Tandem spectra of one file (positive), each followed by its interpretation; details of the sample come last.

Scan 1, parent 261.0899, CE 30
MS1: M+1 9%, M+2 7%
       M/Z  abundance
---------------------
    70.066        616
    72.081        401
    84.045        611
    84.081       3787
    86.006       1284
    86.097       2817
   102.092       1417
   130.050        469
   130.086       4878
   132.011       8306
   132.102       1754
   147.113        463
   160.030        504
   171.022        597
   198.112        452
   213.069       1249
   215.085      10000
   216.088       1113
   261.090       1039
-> Main product ions: 215.085 C9H15N2O2S+, 132.011 C4H6NO2S+. Likely formula C10H16N2O4S ([M+H]+, ion C10H17N2O4S+). Likely class: Carboxylic acids and derivatives. Estimated probability 0.78. Eluted at 6.7 min.

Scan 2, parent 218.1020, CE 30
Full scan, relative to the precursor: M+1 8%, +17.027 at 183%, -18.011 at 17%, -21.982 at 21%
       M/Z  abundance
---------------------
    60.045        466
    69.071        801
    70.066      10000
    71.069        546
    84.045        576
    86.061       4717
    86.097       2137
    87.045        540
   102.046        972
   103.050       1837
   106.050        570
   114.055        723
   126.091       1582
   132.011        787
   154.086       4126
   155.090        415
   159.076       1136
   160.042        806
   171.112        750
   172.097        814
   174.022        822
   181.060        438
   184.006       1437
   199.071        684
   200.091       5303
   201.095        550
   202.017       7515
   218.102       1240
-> Assigned ions: 200.091 C9H14NO4+, 86.061 C4H8NO+, 70.066 C4H8N+. Likely formula C9H15NO5 ([M+H]+, ion C9H16NO5+). Estimated probability 0.98. Eluted at 6.7 min.

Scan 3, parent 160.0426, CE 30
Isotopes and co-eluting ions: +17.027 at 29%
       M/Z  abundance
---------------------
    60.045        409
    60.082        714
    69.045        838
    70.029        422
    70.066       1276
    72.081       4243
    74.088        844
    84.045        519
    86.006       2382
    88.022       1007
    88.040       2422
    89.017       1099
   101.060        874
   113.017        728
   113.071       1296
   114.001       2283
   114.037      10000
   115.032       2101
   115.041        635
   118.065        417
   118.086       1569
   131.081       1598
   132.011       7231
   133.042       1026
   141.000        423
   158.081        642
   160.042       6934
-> Fragments: 132.011 C4H6NO2S+, 114.037 C5H8NS+, 114.001 C4H4NOS+, 88.040 C3H6NO2+, 86.006 C3H4NS+, 72.081 C4H10N+. Composition C6H10NO2S+; not identified further. Likely class: Carboxylic acids and derivatives. Estimated probability 0.94. Eluted at 6.7 min.

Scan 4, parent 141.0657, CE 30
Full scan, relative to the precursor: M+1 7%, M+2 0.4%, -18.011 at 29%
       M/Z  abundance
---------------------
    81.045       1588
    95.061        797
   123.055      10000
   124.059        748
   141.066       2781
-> Peaks explained: 123.055 C6H7N2O+, 95.061 C5H7N2+, 81.045 C4H5N2+. Likely formula C6H8N2O2 ([M+H]+, ion C6H9N2O2+). Likely class: Azoles. Estimated probability 0.99. Eluted at 6.7 min.
Chance of each structure for C6H8N2O2 [M+H]+: imidazole propionate, O=C(O)CCc1c[nH]cn1 (27%) | 2-(1,2-dihydropyrazin-2-yl)acetic acid, O=C(O)CC1C=NC=CN1 (5%) | something else (68%)

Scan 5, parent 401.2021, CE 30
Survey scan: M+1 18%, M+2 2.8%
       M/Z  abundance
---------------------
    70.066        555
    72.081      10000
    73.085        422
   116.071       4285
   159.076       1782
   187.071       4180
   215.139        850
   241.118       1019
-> Main product ions: 241.118 C11H17N2O4+, 215.139 C10H19N2O3+, 187.071 C7H11N2O4+, 159.076 C6H11N2O3+, 116.071 C5H10NO2+, 72.081 C4H10N+. Likely formula C17H28N4O7 ([M+H]+, ion C17H29N4O7+). Estimated probability 0.98. Eluted at 6.7 min.

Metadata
Sample origin: Mus musculus gut microbiota
MS platform: Thermo Q Exactive Orbitrap
Sample metadata: dose: 4 g/L; method: HILIC positive mode; treatment: 13C-inulin; material: culture medium of fecal microbiota; time: 24 h; matrix: Media
Project: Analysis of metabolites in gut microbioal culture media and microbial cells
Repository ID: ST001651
